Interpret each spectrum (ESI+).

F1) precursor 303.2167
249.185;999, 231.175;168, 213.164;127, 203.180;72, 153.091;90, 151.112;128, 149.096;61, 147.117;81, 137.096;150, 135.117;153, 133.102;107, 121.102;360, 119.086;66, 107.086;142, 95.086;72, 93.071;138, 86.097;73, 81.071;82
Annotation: Main product ions: 249.185 C16H25O2+, 231.175 C16H23O+, 121.102 C9H13+. C16H31O5+; most likely C16H30O5 as [M+H]+. No structure assigned. Confidence 0.99. RT 13.1 min.

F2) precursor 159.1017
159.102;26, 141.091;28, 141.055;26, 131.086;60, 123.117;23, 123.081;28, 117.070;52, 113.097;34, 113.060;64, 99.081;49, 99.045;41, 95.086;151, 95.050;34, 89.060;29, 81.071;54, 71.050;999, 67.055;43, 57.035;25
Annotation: Peaks explained: 113.060 C6H9O2+, 99.081 C6H11O+, 95.086 C7H11+, 81.071 C6H9+, 71.050 C4H7O+, 67.055 C5H7+. C8H15O3+; most likely C8H14O3 as [M+H]+. No structure assigned. Confidence 0.98. RT 13.1 min.

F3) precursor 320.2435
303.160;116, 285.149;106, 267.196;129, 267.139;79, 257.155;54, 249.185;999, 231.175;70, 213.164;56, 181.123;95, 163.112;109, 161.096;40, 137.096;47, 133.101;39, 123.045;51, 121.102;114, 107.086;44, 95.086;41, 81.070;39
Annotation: Peaks explained: 267.196 C16H27O3+, 249.185 C16H25O2+, 231.175 C16H23O+, 163.112 C11H15O+, 123.045 C7H7O2+, 121.102 C9H13+. C16H34NO5+; most likely C16H30O5 as [M+NH4]+. No structure assigned. Confidence 0.97. RT 13.2 min.

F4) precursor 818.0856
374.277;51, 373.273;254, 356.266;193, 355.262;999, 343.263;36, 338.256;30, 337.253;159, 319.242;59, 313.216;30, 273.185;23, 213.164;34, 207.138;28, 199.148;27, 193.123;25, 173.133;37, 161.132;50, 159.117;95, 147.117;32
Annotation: Not annotated. RT 13.2 min.

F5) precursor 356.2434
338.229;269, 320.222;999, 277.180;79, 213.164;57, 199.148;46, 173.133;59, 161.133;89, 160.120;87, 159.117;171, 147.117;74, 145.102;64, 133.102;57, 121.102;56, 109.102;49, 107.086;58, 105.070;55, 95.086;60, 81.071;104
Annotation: Assigned ions: 320.222 C19H30NO3+, 161.133 C12H17+, 159.117 C12H15+, 81.071 C6H9+. Composition C19H34NO5+; not identified further. Confidence 0.93. RT 13.2 min.

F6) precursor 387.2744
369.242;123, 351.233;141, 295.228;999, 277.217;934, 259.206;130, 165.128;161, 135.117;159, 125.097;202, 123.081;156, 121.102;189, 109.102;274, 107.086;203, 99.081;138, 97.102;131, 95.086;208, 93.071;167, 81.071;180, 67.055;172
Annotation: Assigned ions: 295.228 C18H31O3+, 277.217 C18H29O2+, 109.102 C8H13+, 95.086 C7H11+. C21H39O6+; most likely C21H38O6 as [M+H]+. No structure assigned. Confidence 0.95. RT 13.3 min.

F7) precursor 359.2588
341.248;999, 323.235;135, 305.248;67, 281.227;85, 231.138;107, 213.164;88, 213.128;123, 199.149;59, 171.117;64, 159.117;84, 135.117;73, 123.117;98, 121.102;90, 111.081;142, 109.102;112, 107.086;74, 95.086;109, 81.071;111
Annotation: Main product ions: 341.248 C23H33O2+, 213.128 C15H17O+, 111.081 C7H11O+. C23H35O3+; most likely C23H38O5 as [M+H-2H2O]+. No structure assigned. Confidence 0.72. RT 13.3 min.
Candidates for C23H38O5 [M+H-2H2O]+, with the chance of each: Norcholic acid, CC(CC(=O)O)C1CCC2C3C(O)CC4CC(O)CCC4(C)C3CC(O)C12C 0.22 | Noravicholic acid, CC(CC(=O)O)C1C(O)CC2C3C(O)CC4CC(O)CCC4(C)C3CCC21C 0.10 | something else 0.68

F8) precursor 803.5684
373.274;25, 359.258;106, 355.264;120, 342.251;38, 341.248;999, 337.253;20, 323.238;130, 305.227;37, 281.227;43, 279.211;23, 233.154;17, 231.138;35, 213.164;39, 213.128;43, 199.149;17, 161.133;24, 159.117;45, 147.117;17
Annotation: No annotation. RT 13.4 min.

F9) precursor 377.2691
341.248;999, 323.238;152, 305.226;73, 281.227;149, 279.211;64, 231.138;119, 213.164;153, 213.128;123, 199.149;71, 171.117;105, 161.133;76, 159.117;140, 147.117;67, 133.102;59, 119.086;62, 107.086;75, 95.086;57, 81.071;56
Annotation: Assigned ions: 341.248 C23H33O2+, 213.164 C16H21+. [M+H-H2O]+ of C23H38O5; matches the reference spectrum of C1CC2C3C(O)CC4CC(O)CCC4(C)C3CC(O)C2(C)C1C(C)CC(=O)O. Isomers are not excluded. RT 13.4 min.

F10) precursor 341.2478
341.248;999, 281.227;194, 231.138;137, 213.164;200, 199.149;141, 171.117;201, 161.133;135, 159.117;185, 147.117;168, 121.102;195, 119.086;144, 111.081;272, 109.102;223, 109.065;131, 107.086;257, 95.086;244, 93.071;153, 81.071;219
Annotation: Assigned ions: 111.081 C7H11O+, 109.102 C8H13+, 107.086 C8H11+, 95.086 C7H11+. Composition C23H33O2+; not identified further. Class: Steroids and steroid derivatives. Confidence 1.00. Co-elutes with F7, which gives this ion as a fragment: possibly formed in the source. RT 13.4 min.

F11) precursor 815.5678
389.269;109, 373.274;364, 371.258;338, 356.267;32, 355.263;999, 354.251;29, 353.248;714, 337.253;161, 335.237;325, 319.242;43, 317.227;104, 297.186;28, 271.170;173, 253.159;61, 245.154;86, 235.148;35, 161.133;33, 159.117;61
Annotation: No annotation. RT 13.5 min.

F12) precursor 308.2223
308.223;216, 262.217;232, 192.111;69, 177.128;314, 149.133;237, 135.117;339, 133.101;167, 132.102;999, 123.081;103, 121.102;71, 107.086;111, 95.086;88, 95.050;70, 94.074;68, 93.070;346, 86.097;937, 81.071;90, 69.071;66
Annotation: Assigned ions: 132.102 C6H14NO2+, 86.097 C5H12N+. Composition C18H30NO3+; not identified further. Confidence 1.00. RT 13.5 min.

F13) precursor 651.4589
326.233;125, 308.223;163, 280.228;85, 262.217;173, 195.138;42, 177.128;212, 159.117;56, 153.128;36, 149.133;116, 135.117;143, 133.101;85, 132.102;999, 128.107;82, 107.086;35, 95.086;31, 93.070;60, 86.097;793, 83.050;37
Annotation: Fragments: 308.223 C18H30NO3+, 262.217 C17H28NO+, 177.128 C12H17O+, 135.117 C10H15+, 132.102 C6H14NO2+, 86.097 C5H12N+. Composition C36H63N2O8+; not identified further. Confidence 0.98. RT 13.5 min.
Candidates for C18H31NO4 [2M+H]+, with the chance of each: N-[[3-Hydroxy-2-(2-pentenyl)cyclopentyl]acetyl]isoleucine, CCC=CCC1C(O)CCC1CC(=O)NC(C(=O)O)C(C)CC 0.30 | something else 0.70

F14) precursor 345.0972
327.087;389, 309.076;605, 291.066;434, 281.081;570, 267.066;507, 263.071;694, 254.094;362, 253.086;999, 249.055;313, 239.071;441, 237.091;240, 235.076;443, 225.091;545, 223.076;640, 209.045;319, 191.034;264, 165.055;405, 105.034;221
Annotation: Fragment formulas: 263.071 C17H11O3+, 253.086 C16H13O3+, 223.076 C15H11O2+. C18H17O7+; most likely C18H16O7 as [M+H]+. No structure assigned. Confidence 0.96. RT 13.6 min.

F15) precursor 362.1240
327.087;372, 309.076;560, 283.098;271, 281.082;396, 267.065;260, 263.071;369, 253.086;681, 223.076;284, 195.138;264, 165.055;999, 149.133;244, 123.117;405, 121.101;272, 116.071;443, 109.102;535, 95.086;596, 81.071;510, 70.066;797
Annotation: Assigned ions: 309.076 C18H13O5+, 253.086 C16H13O3+, 165.055 C9H9O3+, 109.102 C8H13+, 95.086 C7H11+, 81.071 C6H9+. Composition C18H20NO7+; not identified further. Confidence 0.94. RT 13.6 min.

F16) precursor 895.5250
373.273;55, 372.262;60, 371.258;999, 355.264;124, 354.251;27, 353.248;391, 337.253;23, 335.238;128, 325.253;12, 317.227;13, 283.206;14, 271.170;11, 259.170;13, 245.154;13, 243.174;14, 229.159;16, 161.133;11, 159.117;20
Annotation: Unassigned. RT 13.6 min.

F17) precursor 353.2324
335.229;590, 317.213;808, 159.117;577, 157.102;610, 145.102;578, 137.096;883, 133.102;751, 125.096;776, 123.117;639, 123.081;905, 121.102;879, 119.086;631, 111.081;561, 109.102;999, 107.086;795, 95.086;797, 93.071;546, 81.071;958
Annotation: Fragment formulas: 137.096 C9H13O+, 123.081 C8H11O+, 109.102 C8H13+, 81.071 C6H9+. Level 3: related to the [M+H]+ ion of Sterebin A, CC(=O)C=CC1C(C)(O)C(O)C(O)C2C(C)(C)CCCC21C, with +C2H2O (+42.0106 Da). That gives C20H32O5 ([M+H]+). The formula is firmer than the structure. RT 13.6 min.

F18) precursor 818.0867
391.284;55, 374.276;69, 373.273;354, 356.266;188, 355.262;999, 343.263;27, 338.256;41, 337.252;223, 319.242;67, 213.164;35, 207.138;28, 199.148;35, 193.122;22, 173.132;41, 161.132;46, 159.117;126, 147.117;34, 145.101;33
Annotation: Unassigned. RT 13.7 min.

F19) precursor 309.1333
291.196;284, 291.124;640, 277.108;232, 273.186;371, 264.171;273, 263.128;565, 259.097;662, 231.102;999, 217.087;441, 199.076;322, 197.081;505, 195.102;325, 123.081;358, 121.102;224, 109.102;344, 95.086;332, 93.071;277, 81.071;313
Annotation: Peaks explained: 259.097 C15H15O4+, 231.102 C14H15O3+. C16H21O6+; most likely C16H20O6 as [M+H]+. No structure assigned. Confidence 0.81. RT 13.7 min.
Candidates for C16H20O6 [M+H]+, with the chance of each: COC1=C(OC)C(=O)C(CC=C(C)CCC(=O)O)=C(C)C1=O 0.10 | COC1=C(OC)C(=O)C(CCC2(C)CCC(=O)O2)=C(C)C1=O 0.07 | COCC12C(=O)C(OC)=CC(=O)C1CC=C(C)C2CC(=O)O 0.05 | something else 0.78

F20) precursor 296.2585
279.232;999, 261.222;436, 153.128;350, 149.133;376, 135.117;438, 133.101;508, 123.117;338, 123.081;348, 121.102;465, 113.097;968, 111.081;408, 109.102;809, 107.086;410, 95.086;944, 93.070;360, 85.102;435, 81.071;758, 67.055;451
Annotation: Fragments: 279.232 C18H31O2+, 133.101 C10H13+, 113.097 C7H13O+, 109.102 C8H13+, 95.086 C7H11+, 81.071 C6H9+. Composition C18H34NO2+; not identified further. Confidence 1.00. RT 13.7 min.

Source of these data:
Sample origin: Mus musculus
MS platform: Q-Exactive
Study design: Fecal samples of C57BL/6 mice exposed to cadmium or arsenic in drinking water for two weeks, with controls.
Strain: C57BL/6
Method: nanoLC Q-Exactive positive DDA
Time: 2 weeks exposure
Medium: drinking water
Material: feces
Dataset: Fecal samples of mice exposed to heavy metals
